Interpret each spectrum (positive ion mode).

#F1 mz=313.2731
{"peakList": [[55.0548,38,"C4H7+"],[57.0703,26,"C4H9+"],[67.0546,31,"C5H7+"],[69.0702,90,"C5H9+"],[71.0858,11,"C5H11+"],[79.0544,11,"C6H7+"],[81.0700,72,"C6H9+"],[83.0857,93,"C6H11+"],[93.0698,28,"C7H9+"],[95.0855,81,"C7H11+"],[97.0646,20,"C6H9O+"],[97.1012,100,"C7H13+"],[105.0700,11,"C8H9+"],[107.0857,27,"C8H11+"],[109.1012,54,"C8H13+"],[111.0806,13,"C7H11O+"],[111.1168,31,"C8H15+"],[119.0856,16,"C9H11+"],[121.1013,39,"C9H13+"],[123.1167,22,"C9H15+"],[125.0964,13,"C8H13O+"],[125.1327,9,"C9H17+"],[133.1012,21,"C10H13+"],[135.1168,36,"C10H15+"],[137.0959,9,"C9H13O+"],[139.1119,9,"C9H15O+"],[147.1167,20,"C11H15+"],[149.1326,33,"C11H17+"],[151.1119,10,"C10H15O+"],[161.1325,24,"C12H17+"],[163.1481,27,"C12H19+"],[175.1477,17],[189.1642,15],[245.2262,31,"C18H29+"],[263.2366,46,"C18H31O+"],[281.2487,10,"C18H33O2+"]]}
Interpretation: Composition C19H37O3+; not identified further. Confidence 1.00. Retention time: 6.0 min.

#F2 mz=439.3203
{"peakList": [[81.0700,27,"C6H9+"],[93.0697,14,"C7H9+"],[95.0855,43,"C7H11+"],[107.0855,31,"C8H11+"],[109.1013,27,"C8H13+"],[119.0856,50,"C9H11+"],[121.1012,41,"C9H13+"],[123.1168,14,"C9H15+"],[133.1014,26,"C10H13+"],[135.1168,19,"C10H15+"],[145.1012,52,"C11H13+"],[147.1167,38,"C11H15+"],[149.1325,16,"C11H17+"],[157.1013,16,"C12H13+"],[159.1169,48,"C12H15+"],[161.1324,47,"C12H17+"],[163.1479,15,"C12H19+"],[171.1165,18,"C13H15+"],[173.1326,32,"C13H17+"],[175.1481,48,"C13H19+"],[177.1638,23,"C13H21+"],[185.1324,55,"C14H17+"],[187.1479,65,"C14H19+"],[189.1640,27,"C14H21+"],[193.1592,19,"C13H21O+"],[199.1481,31,"C15H19+"],[201.1637,31,"C15H21+"],[203.1433,14,"C14H19O+"],[207.1382,21],[213.1634,16,"C16H21+"],[215.1800,14,"C16H23+"],[231.1379,54,"C15H19O2+"],[233.1536,61],[245.1537,17],[421.3102,30],[439.3200,100,"C29H43O3+ precursor"]]}
Interpretation: Level 3: related to the [M+H-H2O]+ ion of 3-Hydroxy-11-ursen-28,13-olide, CC1CCC23CCC4(C)C5(C)CCC6C(C)(C)C(O)CCC6(C)C5C=CC4(OC2=O)C3C1C, with +O -CH2 (+1.9793 Da). That gives C29H43O3+. The link is tentative. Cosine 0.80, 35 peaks. Retention time: 6.1 min.

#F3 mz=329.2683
{"peakList": [[55.0548,7,"C4H7+"],[57.0340,3],[67.0546,22,"C5H7+"],[69.0702,17,"C5H9+"],[71.0495,7,"C4H7O+"],[79.0545,8,"C6H7+"],[81.0701,50,"C6H9+"],[83.0856,7,"C6H11+"],[85.0651,7,"C5H9O+"],[91.0543,6,"C7H7+"],[93.0701,12,"C7H9+"],[95.0856,48,"C7H11+"],[97.1012,7,"C7H13+"],[105.0698,7,"C8H9+"],[107.0855,16,"C8H11+"],[109.1012,31,"C8H13+"],[119.0855,9,"C9H11+"],[121.1012,26,"C9H13+"],[123.1169,18,"C9H15+"],[133.1013,8,"C10H13+"],[135.1170,14,"C10H15+"],[137.1322,6,"C10H17+"],[139.1118,9,"C9H15O+"],[145.1012,7,"C11H13+"],[147.1168,11,"C11H15+"],[149.1327,9,"C11H17+"],[159.1167,6,"C12H15+"],[161.1327,8,"C12H17+"],[173.1324,5,"C13H17+"],[187.1484,3],[243.2117,11],[261.2212,41,"C18H29O+"],[279.2315,100,"C18H31O2+"],[279.2621,3],[280.2349,11],[297.2428,10]]}
Interpretation: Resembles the [M+H]+ spectrum of FA 18:1;O2 (m/z 315.2530); the precursor differs by +CH2. That gives C19H36O4 ([M+H]+). The scaffold is a hypothesis. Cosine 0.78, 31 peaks. Retention time: 6.2 min.

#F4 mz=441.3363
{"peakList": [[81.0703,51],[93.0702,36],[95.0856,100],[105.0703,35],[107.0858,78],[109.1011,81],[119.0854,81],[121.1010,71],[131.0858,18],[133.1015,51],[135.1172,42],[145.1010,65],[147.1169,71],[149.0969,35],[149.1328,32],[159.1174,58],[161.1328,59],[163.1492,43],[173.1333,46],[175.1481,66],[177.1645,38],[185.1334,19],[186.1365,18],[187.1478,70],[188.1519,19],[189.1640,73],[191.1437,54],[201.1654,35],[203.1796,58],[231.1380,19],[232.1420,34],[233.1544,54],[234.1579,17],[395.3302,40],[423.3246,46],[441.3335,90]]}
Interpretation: Unassigned. Retention time: 6.1 min.

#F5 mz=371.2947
{"peakList": [[55.0548,16,"C4H7+"],[67.0549,8,"C5H7+"],[81.0701,29,"C6H9+"],[83.0856,6,"C6H11+"],[93.0701,21,"C7H9+"],[95.0855,39,"C7H11+"],[105.0700,8,"C8H9+"],[107.0854,29,"C8H11+"],[109.1012,31,"C8H13+"],[115.0757,27,"C6H11O2+"],[119.0855,32,"C9H11+"],[121.1012,30,"C9H13+"],[133.1006,37,"C10H13+"],[135.1170,64,"C10H15+"],[145.1015,6,"C11H13+"],[147.1167,48,"C11H15+"],[149.0972,22],[149.1330,40,"C11H17+"],[159.1175,7,"C12H15+"],[161.1326,62,"C12H17+"],[163.1488,19,"C12H19+"],[175.1484,38,"C13H19+"],[187.1493,7],[189.1642,20,"C14H21+"],[197.1334,6,"C15H17+"],[201.1643,22,"C15H21+"],[203.1440,6,"C14H19O+"],[203.1793,7,"C15H23+"],[207.1381,8,"C13H19O2+"],[215.1811,21],[221.1549,9],[235.1704,19],[243.2116,9,"C18H27+"],[261.1859,9,"C17H25O2+"],[289.2170,17,"C19H29O2+"],[371.2960,100,"C25H39O2+ precursor"]]}
Interpretation: Composition C25H39O2+; not identified further. Confidence 1.00. Retention time: 6.0 min.

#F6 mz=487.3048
{"peakList": [[56.9514,6],[67.0548,7,"C5H7+"],[81.0700,35,"C6H9+"],[93.0700,25,"C7H9+"],[95.0856,24,"C7H11+"],[105.0699,13,"C8H9+"],[107.0858,30,"C8H11+"],[109.1015,13,"C8H13+"],[115.0388,7,"C5H7O3+"],[119.0856,12,"C9H11+"],[121.1014,12,"C9H13+"],[131.0857,11,"C10H11+"],[133.1009,14,"C10H13+"],[135.1173,10,"C10H15+"],[147.1170,14,"C11H15+"],[159.1173,7,"C12H15+"],[161.1321,14,"C12H17+"],[175.1475,8,"C13H19+"],[189.1635,10,"C14H21+"],[201.1637,8,"C15H21+"],[209.1323,9,"C16H17+"],[211.1492,14,"C16H19+"],[213.1642,8,"C16H21+"],[229.1597,8,"C16H21O+"],[261.1847,8,"C17H25O2+"],[303.2327,14,"C20H31O2+"],[319.2412,9,"C24H31+"],[337.2514,9,"C24H33O+"],[355.2642,11,"C24H35O2+"],[451.2833,58,"C29H39O4+"],[469.2935,100,"C29H41O5+"],[469.4017,8],[470.3018,8],[472.7788,7]]}
Interpretation: Composition C29H43O6+; not identified further. Likely class: Steroids and steroid derivatives. Confidence 0.98. Retention time: 6.1 min.

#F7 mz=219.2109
{"peakList": [[55.0547,5,"C4H7+"],[57.0517,2],[57.0703,4,"C4H9+"],[67.0545,19,"C5H7+"],[69.0703,18,"C5H9+"],[71.0859,2],[75.8893,2],[79.0543,20,"C6H7+"],[81.0700,30,"C6H9+"],[83.0858,9,"C6H11+"],[91.0540,3,"C7H7+"],[93.0698,39,"C7H9+"],[95.0856,33,"C7H11+"],[97.1014,3,"C7H13+"],[105.0695,3,"C8H9+"],[107.0855,43,"C8H11+"],[109.1013,22,"C8H13+"],[121.1012,58,"C9H13+"],[123.1166,13,"C9H15+"],[131.0865,2],[135.1169,60,"C10H15+"],[137.1325,10,"C10H17+"],[145.1012,3],[149.1327,50,"C11H17+"],[159.1168,3],[161.1316,2],[163.1482,32,"C12H19+"],[173.1320,2],[175.1449,3],[177.1636,11,"C13H21+"],[201.1642,4],[219.2109,100,"C16H27+ precursor"]]}
Interpretation: Composition C16H27+; not identified further. Confidence 1.00. Retention time: 6.2 min.

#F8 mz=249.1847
{"peakList": [[55.0548,3,"C4H7+"],[67.0546,17,"C5H7+"],[69.0701,6,"C5H9+"],[79.0544,21,"C6H7+"],[81.0700,20,"C6H9+"],[83.0492,5,"C5H7O+"],[83.0857,8,"C6H11+"],[91.0543,12,"C7H7+"],[93.0699,44,"C7H9+"],[95.0855,23,"C7H11+"],[97.0647,6,"C6H9O+"],[99.0804,3,"C6H11O+"],[105.0698,8,"C8H9+"],[107.0855,30,"C8H11+"],[109.0646,2,"C7H9O+"],[109.1012,12,"C8H13+"],[119.0855,14,"C9H11+"],[121.1012,61,"C9H13+"],[123.0803,3,"C8H11O+"],[131.0849,6,"C10H11+"],[133.1010,18,"C10H13+"],[135.0804,6],[135.1168,19,"C10H15+"],[137.0963,12,"C9H13O+"],[145.1010,2,"C11H13+"],[147.1167,17,"C11H15+"],[149.0960,7],[151.1115,7,"C10H15O+"],[157.1011,3],[161.1323,5,"C12H17+"],[171.1165,2,"C13H15+"],[189.1636,5],[203.1792,11],[213.1640,12],[231.1744,19,"C16H23O+"],[249.1848,100,"C16H25O2+ precursor"]]}
Interpretation: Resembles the [M+H]+ spectrum of FA 18:4 (m/z 277.2162); the precursor differs by -C2H4. Ion C16H25O2+, neutral C16H24O2. Suggests C2H4 fewer (chain two carbons shorter). The formula is firmer than the structure. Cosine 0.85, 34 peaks. Retention time: 6.1 min.

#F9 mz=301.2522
{"peakList": [[67.0545,5,"C5H7+"],[81.0701,22,"C6H9+"],[83.0858,10,"C6H11+"],[85.0648,7],[93.0700,10,"C7H9+"],[95.0856,26,"C7H11+"],[105.0699,14,"C8H9+"],[107.0856,20,"C8H11+"],[109.1013,21,"C8H13+"],[113.0959,5],[119.0856,14,"C9H11+"],[121.1013,19,"C9H13+"],[123.1168,8,"C9H15+"],[131.0856,7,"C10H11+"],[133.1011,16,"C10H13+"],[135.1168,40,"C10H15+"],[145.1013,15,"C11H13+"],[147.1169,36,"C11H15+"],[149.1326,22,"C11H17+"],[159.1169,16,"C12H15+"],[161.1326,21,"C12H17+"],[163.1484,10,"C12H19+"],[173.1326,28,"C13H17+"],[175.1486,19,"C13H19+"],[187.1480,19,"C14H19+"],[189.1638,41,"C14H21+"],[191.1429,5,"C13H19O+"],[199.1480,6,"C15H19+"],[201.1642,23,"C15H21+"],[213.1643,8,"C16H21+"],[227.1798,12,"C17H23+"],[243.2104,9,"C18H27+"],[257.2262,6],[283.2417,100,"C21H31+"],[284.2455,9],[301.2520,96,"C21H33O+ precursor"]]}
Interpretation: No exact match. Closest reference: Androsterone, CC12CCC3C(CCC4CC(O)CCC43C)C1CCC2=O ([M+H-H2O]+ 273.2213), shifted by +28.0313 (+C2H4). That gives C21H33O+. The link is tentative. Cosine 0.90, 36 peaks. Retention time: 6.2 min.

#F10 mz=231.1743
{"peakList": [[81.0702,10,"C6H9+"],[84.9599,6],[91.0543,14,"C7H7+"],[93.0699,8,"C7H9+"],[95.0857,10,"C7H11+"],[105.0698,6,"C8H9+"],[107.0856,9,"C8H11+"],[119.0857,25,"C9H11+"],[121.1015,10,"C9H13+"],[131.0853,11,"C10H11+"],[133.1013,13,"C10H13+"],[135.1167,14,"C10H15+"],[145.1014,34,"C11H13+"],[147.1171,13,"C11H15+"],[157.1016,8,"C12H13+"],[161.1323,6,"C12H17+"],[171.1164,12,"C13H15+"],[185.1330,14,"C14H17+"],[213.1644,23,"C16H21+"],[231.1745,100,"C16H23O+ precursor"]]}
Interpretation: Composition C16H23O+; not identified further. Confidence 1.00. May be an in-source fragment of F8. Retention time: 6.1 min.

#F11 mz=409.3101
{"peakList": [[69.0702,7,"C5H9+"],[81.0700,20,"C6H9+"],[93.0699,16,"C7H9+"],[95.0856,37,"C7H11+"],[105.0701,26,"C8H9+"],[107.0855,18,"C8H11+"],[109.1012,16,"C8H13+"],[119.0854,24,"C9H11+"],[121.0648,6,"C8H9O+"],[121.1012,20,"C9H13+"],[123.1167,7,"C9H15+"],[131.0853,14,"C10H11+"],[133.1010,15,"C10H13+"],[135.0803,37,"C9H11O+"],[135.1168,16,"C10H15+"],[137.0961,19,"C9H13O+"],[145.1013,19,"C11H13+"],[147.1166,13,"C11H15+"],[149.1325,13,"C11H17+"],[157.1013,16,"C12H13+"],[159.1171,20,"C12H15+"],[161.0960,7,"C11H13O+"],[161.1329,8,"C12H17+"],[163.1479,6,"C12H19+"],[171.1170,15,"C13H15+"],[173.1318,25,"C13H17+"],[175.1484,16,"C13H19+"],[183.1175,7,"C14H15+"],[185.1325,20,"C14H17+"],[187.1484,8,"C14H19+"],[201.1278,16,"C14H17O+"],[201.1637,20,"C15H21+"],[203.1432,43,"C14H19O+"],[217.1586,15,"C15H21O+"],[391.2982,27,"C28H39O+"],[409.3094,100,"C28H41O2+ precursor"]]}
Interpretation: Best ion formula, uncertain: C28H41O2+. Confidence 0.70. Retention time: 6.3 min.

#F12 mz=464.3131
{"peakList": [[55.0549,4],[67.0547,4],[69.0702,5],[81.0703,13,"C6H9+"],[83.0856,4,"C6H11+"],[84.0809,7,"C5H10N+"],[95.0855,8,"C7H11+"],[109.1012,5,"C8H13+"],[147.1185,3],[173.0206,4],[223.2113,4],[292.2991,100,"C20H38N+"],[293.3038,4],[310.3095,69,"C20H40NO+"],[390.2792,4],[446.3020,27,"C23H45NO5P+"],[464.3113,32,"C23H47NO6P+ precursor"]]}
Interpretation: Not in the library, but it fragments like LPE O-16:1 offset by +26.0157 = +C2H2. Ion C23H47NO6P+, neutral C23H46NO6P. Reads as C2H2 more (two carbons and a double bond). The link is tentative. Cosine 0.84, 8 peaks. Retention time: 6.5 min.

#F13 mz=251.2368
{"peakList": [[55.0547,28,"C4H7+"],[57.0703,22,"C4H9+"],[67.0547,33,"C5H7+"],[69.0702,51,"C5H9+"],[71.0858,6,"C5H11+"],[79.0547,6,"C6H7+"],[81.0701,69,"C6H9+"],[83.0857,54,"C6H11+"],[83.9680,4],[85.1008,5,"C6H13+"],[93.0698,20,"C7H9+"],[95.0856,60,"C7H11+"],[97.0648,7,"C6H9O+"],[97.1012,43,"C7H13+"],[99.0805,8,"C6H11O+"],[107.0854,23,"C8H11+"],[109.1013,35,"C8H13+"],[111.0803,6,"C7H11O+"],[111.1170,16,"C8H15+"],[121.1011,48,"C9H13+"],[123.1169,21,"C9H15+"],[134.9509,4],[135.1169,41,"C10H15+"],[137.1327,10,"C10H17+"],[149.1329,30,"C11H17+"],[151.1480,5,"C11H19+"],[163.1483,20,"C12H19+"],[177.1636,18,"C13H21+"],[188.1141,5],[195.1377,9],[233.2259,37,"C17H29+"],[251.2366,100,"C17H31O+ precursor"]]}
Interpretation: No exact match. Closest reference: FA 18:1 ([M+H-H2O]+ 265.2526), shifted by -14.0157 (-CH2). That gives C17H31O+. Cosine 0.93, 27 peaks. Retention time: 6.6 min.

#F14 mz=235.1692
{"peakList": [[57.0704,19,"C4H9+"],[67.0544,1,"C5H7+"],[74.0431,1],[79.0543,1,"C6H7+"],[81.0702,2,"C6H9+"],[93.0698,1,"C7H9+"],[100.8763,1],[105.0696,1],[107.0850,1],[119.0856,1,"C9H11+"],[121.1008,2,"C9H13+"],[123.0436,1,"C7H7O2+"],[133.1011,1],[136.0987,1],[147.1168,1],[161.1329,1,"C12H17+"],[175.1474,1],[179.1067,26,"C11H15O2+"],[180.1110,1],[187.1082,1],[189.0441,1],[217.1595,1],[235.1693,100,"C15H23O2+ precursor"]]}
Interpretation: Composition C15H23O2+; not identified further. Confidence 1.00. Retention time: 6.3 min.

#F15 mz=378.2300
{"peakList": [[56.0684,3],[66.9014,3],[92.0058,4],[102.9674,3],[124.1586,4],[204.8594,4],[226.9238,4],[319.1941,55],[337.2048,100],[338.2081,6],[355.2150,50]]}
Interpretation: Not annotated. Retention time: 6.5 min.

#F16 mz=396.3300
{"peakList": [[69.0702,12,"C5H9+"],[70.0655,13,"C4H8N+"],[81.0701,42,"C6H9+"],[93.0699,25,"C7H9+"],[95.0856,77,"C7H11+"],[105.0699,28,"C8H9+"],[107.0856,57,"C8H11+"],[109.1013,64,"C8H13+"],[116.0707,24],[119.0856,34,"C9H11+"],[121.1014,58,"C9H13+"],[123.1165,11,"C9H15+"],[133.1012,35,"C10H13+"],[135.1167,24,"C10H15+"],[145.1012,13,"C11H13+"],[147.1173,22,"C11H15+"],[149.1329,59,"C11H17+"],[159.1171,27,"C12H15+"],[161.0964,31,"C11H13O+"],[161.1325,42,"C12H17+"],[163.1481,93,"C12H19+"],[164.1513,10],[173.1325,26,"C13H17+"],[175.1481,27,"C13H19+"],[177.1640,52,"C13H21+"],[187.1486,42,"C14H19+"],[189.1268,11,"C13H17O+"],[189.1642,42,"C14H21+"],[190.1674,11],[191.1427,86,"C13H19O+"],[192.1460,23],[201.1628,10],[203.1792,100,"C15H23+"],[204.1820,22],[215.1799,11,"C16H23+"],[396.3357,46]]}
Interpretation: Best formula C24H45NOS as [M+H]+; not identified further. Retention time: 6.1 min.

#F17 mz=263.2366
{"peakList": [[55.0547,6,"C4H7+"],[57.0704,14,"C4H9+"],[67.0545,42,"C5H7+"],[69.0700,9,"C5H9+"],[71.0860,11,"C5H11+"],[79.0545,11,"C6H7+"],[81.0700,66,"C6H9+"],[83.0857,11,"C6H11+"],[85.0655,6,"C5H9O+"],[91.0544,8,"C7H7+"],[93.0700,34,"C7H9+"],[95.0856,72,"C7H11+"],[97.0654,5,"C6H9O+"],[97.1015,8,"C7H13+"],[105.0700,12,"C8H9+"],[107.0856,34,"C8H11+"],[109.1012,42,"C8H13+"],[119.0855,11,"C9H11+"],[121.1013,25,"C9H13+"],[123.1166,12,"C9H15+"],[133.1011,24,"C10H13+"],[135.1169,33,"C10H15+"],[137.0967,10,"C9H13O+"],[147.1170,29,"C11H15+"],[149.1323,22,"C11H17+"],[161.1325,13,"C12H17+"],[171.1199,7],[175.1485,12,"C13H19+"],[203.1788,7,"C15H23+"],[245.1530,8],[245.2260,61,"C18H29+"],[263.2372,100,"C18H31O+ precursor"]]}
Interpretation: Composition C18H31O+; not identified further. Confidence 1.00. Retention time: 6.1 min.

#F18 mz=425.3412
{"peakList": [[67.0546,10,"C5H7+"],[81.0701,32,"C6H9+"],[93.0699,23,"C7H9+"],[95.0855,92,"C7H11+"],[105.0699,16,"C8H9+"],[107.0855,42,"C8H11+"],[109.1012,46,"C8H13+"],[119.0854,34,"C9H11+"],[121.1012,83,"C9H13+"],[123.1167,17,"C9H15+"],[133.1012,53,"C10H13+"],[135.1166,37,"C10H15+"],[145.1009,14,"C11H13+"],[147.1169,38,"C11H15+"],[149.0962,63,"C10H13O+"],[149.1326,60,"C11H17+"],[159.1167,24,"C12H15+"],[161.1325,34,"C12H17+"],[163.1482,31,"C12H19+"],[173.1329,22,"C13H17+"],[175.1119,22,"C12H15O+"],[175.1481,30,"C13H19+"],[177.1636,54,"C13H21+"],[187.1479,25,"C14H19+"],[189.1275,41,"C13H17O+"],[189.1637,50,"C14H21+"],[191.1797,13,"C14H23+"],[201.1646,16,"C15H21+"],[203.1430,14,"C14H19O+"],[203.1795,41,"C15H23+"],[205.1590,11,"C14H21O+"],[217.1583,13,"C15H21O+"],[231.1750,18,"C16H23O+"],[249.1846,41,"C16H25O2+"],[407.3308,37,"C29H43O+"],[425.3410,100,"C29H45O2+ precursor"]]}
Interpretation: Composition C29H45O2+; not identified further. Confidence 1.00. Retention time: 6.3 min.

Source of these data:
Species: Mus musculus
Instrument: Q Exactive
Study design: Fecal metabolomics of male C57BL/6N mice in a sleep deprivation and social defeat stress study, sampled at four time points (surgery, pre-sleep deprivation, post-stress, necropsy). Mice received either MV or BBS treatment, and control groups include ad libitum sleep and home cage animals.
Latitude and longitude as deposited: 42.06 N, 87.67 W
Method: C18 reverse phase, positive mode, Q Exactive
Time: necropsy
Strain: C57BL/6N
Extract: methanol-water (1:1)
Material: stool
Sleep: sleep deprivation
Treatment: MV
Project: ONR Primary - Stool
Accession: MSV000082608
